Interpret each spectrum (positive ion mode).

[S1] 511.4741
strong (>30%): 57.0709 [C4H9+] 71.0864 [C5H11+] 85.1020 [C6H13+] 101.0606 [C5H9O2+] 111.0447 [C6H7O2+] 129.0553 [C6H9O3+]
medium (5-30%): 83.0499 [C5H7O+] 89.0605 91.9303 99.1175 [C7H15+] 147.0657 [C6H11O4+] 311.2584 [C19H35O3+]
weak (<5%): 55.0551 73.0292 [C3H5O2+] 113.1331 133.0865 329.2689
Result: Ion formula C32H63O4+; adduct and structure open. It comes off at 1.6 min.

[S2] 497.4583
strong (>30%): 57.0709 [C4H9+] 71.0864 [C5H11+] 85.1020 [C6H13+] 101.0605 [C5H9O2+] 111.0446 [C6H7O2+] 129.0550 [C6H9O3+] 147.0656 [C6H11O4+]
medium (5-30%): 55.0552 [C4H7+] 83.0499 [C5H7O+] 99.1176 [C7H15+] 297.2427 [C18H33O3+] 311.2590 [C19H35O3+]
weak (<5%): 70.0659 89.0608 91.9315 104.1079 113.1336 315.2535
Result: Ion formula C31H61O4+; adduct and structure open. Class: Fatty Acyls. It comes off at 1.6 min.

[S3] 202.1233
strong (>30%): 174.0917 [C11H12NO+] 202.1230 [C13H16NO+ (precursor)]
weak (<5%): 71.0500 [C4H7O+] 83.0499 101.0603 119.0707 173.0838 175.0951
Result: C13H16NO+; most likely C13H15NO as [M+H]+. No structure assigned. It comes off at 1.6 min.
Ranked candidates for C13H15NO [M+H]+: 6-ethoxy-2,4-dimethylquinoline, CCOc1ccc2nc(C)cc(C)c2c1: 39%; 6-ethoxy-2,3-dimethylquinoline, CCOc1ccc2nc(C)c(C)cc2c1: 3%; none of these: 58%

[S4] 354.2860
strong (>30%): 103.0760 [C5H11O2+]
medium (5-30%): 59.0501 [C3H7O+] 87.0448 [C4H7O2+] 175.1333 [C9H19O3+]
weak (<5%): 101.0968 104.0793 119.0708 163.1332
Result: C17H40NO6+; most likely C17H36O6 as [M+NH4]+. No structure assigned. It comes off at 1.6 min.
Ranked candidates for C17H36O6 [M+NH4]+: CCCCOCCOCCOCOCCOCCOCCCC: 42%; none of these: 58%

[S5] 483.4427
strong (>30%): 57.0708 [C4H9+] 71.0864 [C5H11+] 85.1020 [C6H13+] 91.9309 101.0605 [C5H9O2+] 111.0448 [C6H7O2+] 129.0551 [C6H9O3+] 147.0658 [C6H11O4+]
medium (5-30%): 59.0617 73.0293 [C3H5O2+] 99.1178 [C7H15+] 114.0671 297.2430 [C18H33O3+]
Result: C30H59O4+; most likely C30H58O4 as [M+H]+. No structure assigned. It comes off at 1.5 min.
Ranked candidates for C30H58O4 [M+H]+: bis(10-methylundecyl) hexanedioate, CC(C)CCCCCCCCCOC(=O)CCCCC(=O)OCCCCCCCCCC(C)C: 24%; didodecyl hexanedioate, CCCCCCCCCCCCOC(=O)CCCCC(=O)OCCCCCCCCCCCC: 9%; bis(2-ethyldecyl) hexanedioate, CCCCCCCCC(CC)COC(=O)CCCCC(=O)OCC(CC)CCCCCCCC: 5%; bis(2-butyloctyl) hexanedioate, CCCCCCC(CCCC)COC(=O)CCCCC(=O)OCC(CCCC)CCCCCC: 4%; none of these: 58%

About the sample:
Organism: Homo sapiens
Acquired on: Q-Exactive
Preparation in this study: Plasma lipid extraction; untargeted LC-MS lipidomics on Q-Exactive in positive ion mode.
Clinical group: early-stage lung cancer
Method: positive mode LC-MS, Q-Exactive
Material: plasma
Project: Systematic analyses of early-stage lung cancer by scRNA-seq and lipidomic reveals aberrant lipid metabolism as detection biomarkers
